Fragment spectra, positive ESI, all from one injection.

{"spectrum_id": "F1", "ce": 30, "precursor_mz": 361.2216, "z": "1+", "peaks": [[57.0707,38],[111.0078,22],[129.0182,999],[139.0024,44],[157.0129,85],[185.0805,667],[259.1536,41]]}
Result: C18H32O7, seen as [M+H]+. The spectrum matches Tributyl citrate, CCCCOC(=O)CC(O)(CC(=O)OCCCC)C(=O)OCCCC (MSI level 2). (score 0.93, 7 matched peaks). RT = 11.7 min.
Peak formulas, by exact mass: 57.0707 C4H9+ (piece *CCCC); 111.0078 C5H3O3+; 129.0182 C5H5O4+; 157.0129 C6H5O5+; 185.0805 C9H13O4+

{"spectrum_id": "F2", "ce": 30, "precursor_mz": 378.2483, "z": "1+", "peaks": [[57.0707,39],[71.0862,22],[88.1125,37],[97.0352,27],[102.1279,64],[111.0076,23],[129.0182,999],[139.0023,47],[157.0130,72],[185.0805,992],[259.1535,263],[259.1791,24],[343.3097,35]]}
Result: Composition C18H36NO7+; not identified further. Likely class: Carboxylic acids and derivatives. RT = 11.6 min.
Peak formulas, by exact mass: 129.0182 C5H5O4+; 157.0130 C6H5O5+; 185.0805 C9H13O4+

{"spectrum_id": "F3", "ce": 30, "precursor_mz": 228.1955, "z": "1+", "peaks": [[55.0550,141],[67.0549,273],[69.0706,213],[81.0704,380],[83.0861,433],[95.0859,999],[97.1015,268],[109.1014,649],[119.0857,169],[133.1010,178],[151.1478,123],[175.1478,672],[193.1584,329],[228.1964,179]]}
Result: Composition C13H26NO2+; not identified further. Likely class: Fatty Acyls. RT = 11.4 min.
Peak formulas, by exact mass: 55.0550 C4H7+; 67.0549 C5H7+; 69.0706 C5H9+; 81.0704 C6H9+; 83.0861 C6H11+; 95.0859 C7H11+; 97.1015 C7H13+; 109.1014 C8H13+; 119.0857 C9H11+; 133.1010 C10H13+ (C3H13NO2 lost); 151.1478 C11H19+ (C2H7NO2 lost); 175.1478 C13H19+ (2 H2O + NH3 lost); 193.1584 C13H21O+ (H2O + NH3 lost); 228.1964 precursor

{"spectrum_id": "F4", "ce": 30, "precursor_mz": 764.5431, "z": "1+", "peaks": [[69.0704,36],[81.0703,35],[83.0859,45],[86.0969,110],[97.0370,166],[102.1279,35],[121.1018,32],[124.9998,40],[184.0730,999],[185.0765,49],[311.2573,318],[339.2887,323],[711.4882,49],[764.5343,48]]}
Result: [M+H]+ of PS 34:0, C40H78NO10P. RT = 12.3 min.
Peak formulas, by exact mass: 83.0859 C6H11+; 86.0969 C5H12N+; 184.0730 C5H15NO4P+

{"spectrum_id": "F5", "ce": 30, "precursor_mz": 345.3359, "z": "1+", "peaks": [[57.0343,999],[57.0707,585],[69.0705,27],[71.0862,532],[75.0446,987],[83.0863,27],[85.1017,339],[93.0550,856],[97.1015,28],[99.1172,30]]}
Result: [M+H]+ of MG O-18:0, C21H44O3; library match, given at the level the spectrum supports. (ether monoacylglycerol). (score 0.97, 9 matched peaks). RT = 12.0 min.
Peak formulas, by exact mass: 57.0343 C3H5O+; 57.0707 C4H9+; 71.0862 C5H11+; 75.0446 C3H7O2+; 83.0863 C6H11+; 85.1017 C6H13+; 93.0550 C3H9O3+; 97.1015 C7H13+; 99.1172 C7H15+

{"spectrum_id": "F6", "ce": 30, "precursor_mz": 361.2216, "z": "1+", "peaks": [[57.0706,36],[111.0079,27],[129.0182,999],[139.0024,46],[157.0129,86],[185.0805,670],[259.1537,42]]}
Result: C18H32O7, seen as [M+H]+. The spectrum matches Tributyl citrate, CCCCOC(=O)CC(O)(CC(=O)OCCCC)C(=O)OCCCC (MSI level 2). A positional isomer or stereoisomer could give the same spectrum. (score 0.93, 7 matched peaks). RT = 12.0 min.
Peak formulas, by exact mass: 57.0706 C4H9+ (piece *CCCC); 111.0079 C5H3O3+; 129.0182 C5H5O4+; 157.0129 C6H5O5+; 185.0805 C9H13O4+

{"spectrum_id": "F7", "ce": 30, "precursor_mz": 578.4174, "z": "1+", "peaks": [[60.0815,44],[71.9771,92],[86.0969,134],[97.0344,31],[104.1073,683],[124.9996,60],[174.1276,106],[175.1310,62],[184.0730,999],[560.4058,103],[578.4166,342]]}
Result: Level 3: LPC 22:1 | C30H60NO7P | [M+H]+. Double-bond position and branching are not determined. RT = 11.4 min.
Peak formulas, by exact mass: 60.0815 C3H10N+; 86.0969 C5H12N+; 104.1073 C5H14NO+; 124.9996 C2H6O4P+; 174.1276 C12H16N+; 184.0730 C5H15NO4P+; 578.4166 precursor

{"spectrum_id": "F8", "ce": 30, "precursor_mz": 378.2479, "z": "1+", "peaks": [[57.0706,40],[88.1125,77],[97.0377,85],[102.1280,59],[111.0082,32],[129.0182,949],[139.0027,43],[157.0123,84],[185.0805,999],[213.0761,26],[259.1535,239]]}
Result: Composition C18H36NO7+; not identified further. Likely class: Carboxylic acids and derivatives. RT = 12.1 min.
Peak formulas, by exact mass: 57.0706 C4H9+; 129.0182 C5H5O4+; 185.0805 C9H13O4+

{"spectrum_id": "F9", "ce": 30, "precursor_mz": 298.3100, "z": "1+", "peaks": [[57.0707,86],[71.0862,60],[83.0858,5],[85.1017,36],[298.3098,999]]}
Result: Composition C19H40NO+; not identified further. RT = 11.8 min.
Peak formulas, by exact mass: 57.0707 C4H9+; 71.0862 C5H11+; 83.0858 C6H11+; 85.1017 C6H13+; 298.3098 precursor

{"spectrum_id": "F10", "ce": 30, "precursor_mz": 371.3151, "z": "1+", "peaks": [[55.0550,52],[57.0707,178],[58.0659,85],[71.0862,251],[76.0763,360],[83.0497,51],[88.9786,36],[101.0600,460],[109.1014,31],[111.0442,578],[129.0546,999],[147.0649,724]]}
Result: C22H42O4, seen as [M+H]+. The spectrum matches Di(2-ethylhexyl) adipate, C(CC)CC(CC)COC(=O)CCCCC(=O)OCC(CC)CCCC (MSI level 2). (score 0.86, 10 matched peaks). RT = 11.8 min.
Peak formulas, by exact mass: 55.0550 C4H7+; 57.0707 C4H9+ (piece *CCCC); 71.0862 C5H11+; 83.0497 C5H7O+; 101.0600 C5H9O2+; 111.0442 C6H7O2+; 129.0546 C6H9O3+; 147.0649 C6H11O4+

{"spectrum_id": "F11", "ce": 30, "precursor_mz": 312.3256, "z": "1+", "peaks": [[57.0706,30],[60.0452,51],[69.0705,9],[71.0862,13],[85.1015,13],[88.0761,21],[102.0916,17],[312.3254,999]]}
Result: Likely formula C20H41NO ([M+H]+, ion C20H42NO+). RT = 12.0 min.
Peak formulas, by exact mass: 57.0706 C4H9+; 60.0452 C2H6NO+; 69.0705 C5H9+; 71.0862 C5H11+; 85.1015 C6H13+; 88.0761 C4H10NO+; 102.0916 C5H12NO+; 312.3254 precursor
Structure candidates for C20H41NO [M+H]+, most likely first: 3,7,11,15-tetramethylhexadecanamide, CC(C)CCCC(C)CCCC(C)CCCC(C)CC(N)=O (0.18); something else (0.82)

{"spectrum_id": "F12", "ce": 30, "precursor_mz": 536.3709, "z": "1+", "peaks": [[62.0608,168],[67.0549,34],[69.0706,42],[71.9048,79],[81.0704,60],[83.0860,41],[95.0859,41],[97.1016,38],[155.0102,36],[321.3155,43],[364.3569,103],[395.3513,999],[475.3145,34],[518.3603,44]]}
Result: [M+H]+ of LPE 22:1, C27H54NO7P (rule-based lipid annotation). The chain is known only by its carbons and double bonds. RT = 11.6 min.
Peak formulas, by exact mass: 62.0608 C2H8NO+; 69.0706 C5H9+; 81.0704 C6H9+; 83.0860 C6H11+; 95.0859 C7H11+; 321.3155 C22H41O+

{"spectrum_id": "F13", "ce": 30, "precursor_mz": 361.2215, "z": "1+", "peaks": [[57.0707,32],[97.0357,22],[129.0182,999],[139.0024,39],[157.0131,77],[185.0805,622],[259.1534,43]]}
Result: [M+H]+ of Tributyl citrate (C18H32O7); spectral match. CCCCOC(=O)CC(O)(CC(=O)OCCCC)C(=O)OCCCC Regioisomers cannot be ruled out by MS2. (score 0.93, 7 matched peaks). RT = 11.9 min.
Peak formulas, by exact mass: 57.0707 C4H9+ (piece *CCCC); 129.0182 C5H5O4+; 157.0131 C6H5O5+; 185.0805 C9H13O4+

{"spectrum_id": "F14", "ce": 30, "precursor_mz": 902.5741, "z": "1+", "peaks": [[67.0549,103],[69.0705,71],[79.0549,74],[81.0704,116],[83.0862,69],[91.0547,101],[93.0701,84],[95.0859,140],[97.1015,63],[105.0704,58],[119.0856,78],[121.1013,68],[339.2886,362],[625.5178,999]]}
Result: [M+NH4]+ of PI 38:5, C47H81O13P (rule-based lipid annotation). Only the total of carbons and double bonds is known. RT = 12.5 min.
Peak formulas, by exact mass: 67.0549 C5H7+; 69.0705 C5H9+; 79.0549 C6H7+; 81.0704 C6H9+; 83.0862 C6H11+; 91.0547 C7H7+; 93.0701 C7H9+; 95.0859 C7H11+; 97.1015 C7H13+; 105.0704 C8H9+; 119.0856 C9H11+; 121.1013 C9H13+; 625.5178 C34H74O7P+

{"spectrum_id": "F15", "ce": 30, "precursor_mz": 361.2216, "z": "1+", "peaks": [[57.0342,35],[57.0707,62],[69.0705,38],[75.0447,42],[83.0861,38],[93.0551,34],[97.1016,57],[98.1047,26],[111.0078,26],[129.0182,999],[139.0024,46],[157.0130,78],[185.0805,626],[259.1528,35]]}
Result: Tributyl citrate, C18H32O7, [M+H]+, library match (level 2). SMILES CCCCOC(=O)CC(O)(CC(=O)OCCCC)C(=O)OCCCC. Class: Organic acids and derivatives / Carboxylic acids and derivatives. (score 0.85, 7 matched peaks). RT = 11.3 min.
Peak formulas, by exact mass: 57.0707 C4H9+ (piece *CCCC); 111.0078 C5H3O3+; 129.0182 C5H5O4+; 157.0130 C6H5O5+; 185.0805 C9H13O4+

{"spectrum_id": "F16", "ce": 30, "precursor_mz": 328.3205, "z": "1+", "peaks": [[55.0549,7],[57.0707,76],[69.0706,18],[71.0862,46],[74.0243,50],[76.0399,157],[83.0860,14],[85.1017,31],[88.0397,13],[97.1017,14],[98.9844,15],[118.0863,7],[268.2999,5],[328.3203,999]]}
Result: Likely formula C20H41NO2 ([M+H]+, ion C20H42NO2+). Likely class: Carboxylic acids and derivatives. RT = 12.4 min.
Peak formulas, by exact mass: 55.0549 C4H7+; 57.0707 C4H9+; 69.0706 C5H9+; 71.0862 C5H11+; 74.0243 C2H4NO2+; 76.0399 C2H6NO2+; 83.0860 C6H11+; 85.1017 C6H13+; 88.0397 C3H6NO2+; 97.1017 C7H13+; 118.0863 C5H12NO2+; 328.3203 precursor

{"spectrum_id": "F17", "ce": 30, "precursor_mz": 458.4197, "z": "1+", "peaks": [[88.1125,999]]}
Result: Composition C27H56NO4+; not identified further. RT = 11.8 min.
Peak formulas, by exact mass: 88.1125 C5H14N+

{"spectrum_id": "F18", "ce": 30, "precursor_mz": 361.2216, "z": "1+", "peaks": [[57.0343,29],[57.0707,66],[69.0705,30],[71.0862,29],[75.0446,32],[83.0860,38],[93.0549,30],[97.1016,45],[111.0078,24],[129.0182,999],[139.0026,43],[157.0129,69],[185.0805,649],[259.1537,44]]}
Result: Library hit: Tributyl citrate; C18H32O7; [M+H]+; C(=O)(CC(O)(CC(=O)OCCCC)C(=O)OCCCC)OCCCC. Regioisomers cannot be ruled out by MS2. Class: Carboxylic acids and derivatives. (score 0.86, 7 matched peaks). RT = 11.5 min.
Peak formulas, by exact mass: 57.0707 C4H9+ (piece *CCCC); 111.0078 C5H3O3+; 129.0182 C5H5O4+; 157.0129 C6H5O5+; 185.0805 C9H13O4+

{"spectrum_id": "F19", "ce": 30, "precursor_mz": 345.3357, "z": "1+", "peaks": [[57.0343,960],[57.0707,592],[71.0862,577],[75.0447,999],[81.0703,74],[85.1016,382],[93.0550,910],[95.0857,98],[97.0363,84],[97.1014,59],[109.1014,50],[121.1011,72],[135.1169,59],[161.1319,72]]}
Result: C21H44O3, seen as [M+H]+: MG O-18:0. Belongs to ether monoacylglycerol. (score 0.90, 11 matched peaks). RT = 12.3 min.
Peak formulas, by exact mass: 57.0343 C3H5O+; 57.0707 C4H9+; 71.0862 C5H11+; 75.0447 C3H7O2+; 81.0703 C6H9+; 85.1016 C6H13+; 93.0550 C3H9O3+; 95.0857 C7H11+; 97.1014 C7H13+

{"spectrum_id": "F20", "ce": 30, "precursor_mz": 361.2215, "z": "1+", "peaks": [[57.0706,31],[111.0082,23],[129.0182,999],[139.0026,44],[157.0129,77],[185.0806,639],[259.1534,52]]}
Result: [M+H]+ of Tributyl citrate (C18H32O7); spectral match. CCCCOC(=O)CC(O)(CC(=O)OCCCC)C(=O)OCCCC. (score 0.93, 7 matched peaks). RT = 12.4 min.
Peak formulas, by exact mass: 57.0706 C4H9+ (piece *CCCC); 111.0082 C5H3O3+; 129.0182 C5H5O4+; 157.0129 C6H5O5+; 185.0806 C9H13O4+

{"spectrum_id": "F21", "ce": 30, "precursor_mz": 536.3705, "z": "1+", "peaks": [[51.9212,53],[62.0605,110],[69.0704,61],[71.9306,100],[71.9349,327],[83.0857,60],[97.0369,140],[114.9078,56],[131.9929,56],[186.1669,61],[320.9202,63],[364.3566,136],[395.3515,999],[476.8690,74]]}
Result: [M+H]+ of LPE 22:1, C27H54NO7P (rule-based lipid annotation). Double-bond position and branching are not determined. RT = 11.8 min.
Peak formulas, by exact mass: 62.0605 C2H8NO+; 69.0704 C5H9+; 83.0857 C6H11+

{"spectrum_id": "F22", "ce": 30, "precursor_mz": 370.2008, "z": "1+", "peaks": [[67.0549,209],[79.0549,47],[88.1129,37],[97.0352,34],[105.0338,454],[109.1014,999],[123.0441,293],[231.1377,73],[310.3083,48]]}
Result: Composition C22H28NO4+; not identified further. Likely class: Benzene and substituted derivatives. RT = 11.4 min.
Peak formulas, by exact mass: 67.0549 C5H7+; 79.0549 C6H7+; 105.0338 C7H5O+; 109.1014 C8H13+; 123.0441 C7H7O2+; 231.1377 C15H19O2+

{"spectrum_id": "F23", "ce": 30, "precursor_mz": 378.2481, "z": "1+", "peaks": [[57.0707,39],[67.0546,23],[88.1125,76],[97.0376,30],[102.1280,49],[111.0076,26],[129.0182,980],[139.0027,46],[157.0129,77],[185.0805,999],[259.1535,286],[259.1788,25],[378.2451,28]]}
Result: Composition C18H36NO7+; not identified further. Likely class: Carboxylic acids and derivatives. RT = 11.7 min.
Peak formulas, by exact mass: 129.0182 C5H5O4+; 157.0129 C6H5O5+; 185.0805 C9H13O4+

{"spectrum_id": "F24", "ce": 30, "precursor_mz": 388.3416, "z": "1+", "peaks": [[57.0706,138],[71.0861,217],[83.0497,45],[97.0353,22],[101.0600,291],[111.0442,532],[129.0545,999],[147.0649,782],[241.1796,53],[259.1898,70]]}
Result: C22H42O4, seen as [M+NH4]+; assigned to Di(2-ethylhexyl) adipate, CCCCC(CC)COC(=O)CCCCC(=O)OCC(CC)CCCC. Likely class: Fatty Acyls. RT = 11.8 min.
Peak formulas, by exact mass: 57.0706 C4H9+ (piece *CCCC); 71.0861 C5H11+; 83.0497 C5H7O+; 101.0600 C5H9O2+; 111.0442 C6H7O2+; 129.0545 C6H9O3+; 147.0649 C6H11O4+
Structure candidates for C22H42O4 [M+NH4]+, most likely first: Di(2-ethylhexyl) adipate, CCCCC(CC)COC(=O)CCCCC(=O)OCC(CC)CCCC (0.93); something else (0.07)

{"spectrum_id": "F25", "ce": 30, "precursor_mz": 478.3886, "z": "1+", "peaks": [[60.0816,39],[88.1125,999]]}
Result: Composition C29H52NO4+; not identified further. Likely class: Steroids and steroid derivatives. RT = 11.7 min.
Peak formulas, by exact mass: 88.1125 C5H14N+

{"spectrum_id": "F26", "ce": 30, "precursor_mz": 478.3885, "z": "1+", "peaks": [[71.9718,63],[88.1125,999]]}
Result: Composition C29H52NO4+; not identified further. RT = 12.0 min.
Peak formulas, by exact mass: 88.1125 C5H14N+

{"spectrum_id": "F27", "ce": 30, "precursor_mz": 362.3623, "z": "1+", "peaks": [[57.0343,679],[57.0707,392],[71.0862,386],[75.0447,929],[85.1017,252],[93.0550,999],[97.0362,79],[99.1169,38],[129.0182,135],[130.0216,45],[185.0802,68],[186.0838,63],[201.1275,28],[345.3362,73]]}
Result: [M+NH4]+ of MG O-18:0, C21H44O3. RT = 12.2 min.
Peak formulas, by exact mass: 57.0343 C3H5O+; 57.0707 C4H9+; 71.0862 C5H11+; 75.0447 C3H7O2+; 85.1017 C6H13+; 93.0550 C3H9O3+

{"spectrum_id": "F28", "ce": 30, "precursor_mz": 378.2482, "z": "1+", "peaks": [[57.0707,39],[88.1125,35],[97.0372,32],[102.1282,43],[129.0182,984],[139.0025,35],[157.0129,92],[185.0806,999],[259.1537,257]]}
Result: [M+NH4]+ of Tributyl citrate (C18H32O7); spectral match. CCCCOC(=O)CC(O)(CC(=O)OCCCC)C(=O)OCCCC. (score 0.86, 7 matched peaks). RT = 11.4 min.
Peak formulas, by exact mass: 57.0707 C4H9+ (piece *CCCC); 129.0182 C5H5O4+; 157.0129 C6H5O5+; 185.0806 C9H13O4+

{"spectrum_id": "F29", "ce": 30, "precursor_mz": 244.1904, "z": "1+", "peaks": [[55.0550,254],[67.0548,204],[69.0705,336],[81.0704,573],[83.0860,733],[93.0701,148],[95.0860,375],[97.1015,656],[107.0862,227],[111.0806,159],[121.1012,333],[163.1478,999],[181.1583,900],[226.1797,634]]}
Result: Likely formula C13H25NO3 ([M+H]+, ion C13H26NO3+). Likely class: Fatty Acyls. RT = 11.3 min.
Peak formulas, by exact mass: 55.0550 C4H7+; 67.0548 C5H7+; 69.0705 C5H9+; 81.0704 C6H9+; 83.0860 C6H11+; 93.0701 C7H9+; 95.0860 C7H11+; 97.1015 C7H13+; 107.0862 C8H11+; 111.0806 C7H11O+; 121.1012 C9H13+; 163.1478 C12H19+ (CH7NO3 lost); 181.1583 C12H21O+ (CH5NO2 lost)
Structure candidates for C13H25NO3 [M+H]+, most likely first: 13-amino-13-oxotridecanoic acid, NC(=O)CCCCCCCCCCCC(=O)O (in silico) (0.13); something else (0.87)

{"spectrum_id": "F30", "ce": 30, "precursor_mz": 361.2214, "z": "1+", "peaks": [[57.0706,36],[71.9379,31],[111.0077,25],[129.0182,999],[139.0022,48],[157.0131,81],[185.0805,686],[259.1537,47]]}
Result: [M+H]+, C18H32O7, CCCCOC(=O)CC(O)(CC(=O)OCCCC)C(=O)OCCCC, Tributyl citrate [level 2] Stereochemistry is not determined. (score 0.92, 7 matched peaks). RT = 12.2 min.
Peak formulas, by exact mass: 57.0706 C4H9+ (piece *CCCC); 111.0077 C5H3O3+; 129.0182 C5H5O4+; 157.0131 C6H5O5+; 185.0805 C9H13O4+

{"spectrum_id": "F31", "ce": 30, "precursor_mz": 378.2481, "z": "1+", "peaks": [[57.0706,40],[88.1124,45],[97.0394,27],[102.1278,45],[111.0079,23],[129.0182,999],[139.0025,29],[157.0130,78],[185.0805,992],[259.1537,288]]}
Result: Tributyl citrate, C18H32O7, [M+NH4]+, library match (level 2). SMILES CCCCOC(=O)CC(O)(CC(=O)OCCCC)C(=O)OCCCC No standard was run, so an isomer is possible. Compound class: Organic acids and derivatives > Carboxylic acids and derivatives. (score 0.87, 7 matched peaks). RT = 12.3 min.
Peak formulas, by exact mass: 57.0706 C4H9+ (piece *CCCC); 111.0079 C5H3O3+; 129.0182 C5H5O4+; 157.0130 C6H5O5+; 185.0805 C9H13O4+; 259.1537 C13H23O5+

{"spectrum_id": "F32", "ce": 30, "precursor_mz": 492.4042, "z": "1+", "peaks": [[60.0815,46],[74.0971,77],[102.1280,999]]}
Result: Best ion formula, uncertain: C30H54NO4+. RT = 11.7 min.
Peak formulas, by exact mass: 60.0815 C3H10N+; 74.0971 C4H12N+; 102.1280 C6H16N+

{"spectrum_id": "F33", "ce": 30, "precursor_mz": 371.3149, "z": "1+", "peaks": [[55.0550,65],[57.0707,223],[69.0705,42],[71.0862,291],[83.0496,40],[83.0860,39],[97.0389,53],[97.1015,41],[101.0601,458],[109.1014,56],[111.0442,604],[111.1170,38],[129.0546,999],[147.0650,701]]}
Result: Level 2: Di(2-ethylhexyl) adipate | C22H42O4 | [M+H]+ | CCCCC(CC)COC(=O)CCCCC(=O)OCC(CC)CCCC Regioisomers cannot be ruled out by MS2. Class: Lipids and lipid-like molecules / Fatty Acyls. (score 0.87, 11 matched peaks). RT = 12.1 min.
Peak formulas, by exact mass: 55.0550 C4H7+; 57.0707 C4H9+ (piece *CCCC); 71.0862 C5H11+; 83.0496 C5H7O+; 101.0601 C5H9O2+; 111.0442 C6H7O2+; 129.0546 C6H9O3+; 147.0650 C6H11O4+

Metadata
Sample origin: Mus musculus
Acquired on: Thermo Q Exactive Plus Orbitrap
Time: 48 hours after transfection
Method: positive ionization, reversed phase lipidomics
Material: Neuro2A cells
Strain: N2A Piezo1 knockout cell line
This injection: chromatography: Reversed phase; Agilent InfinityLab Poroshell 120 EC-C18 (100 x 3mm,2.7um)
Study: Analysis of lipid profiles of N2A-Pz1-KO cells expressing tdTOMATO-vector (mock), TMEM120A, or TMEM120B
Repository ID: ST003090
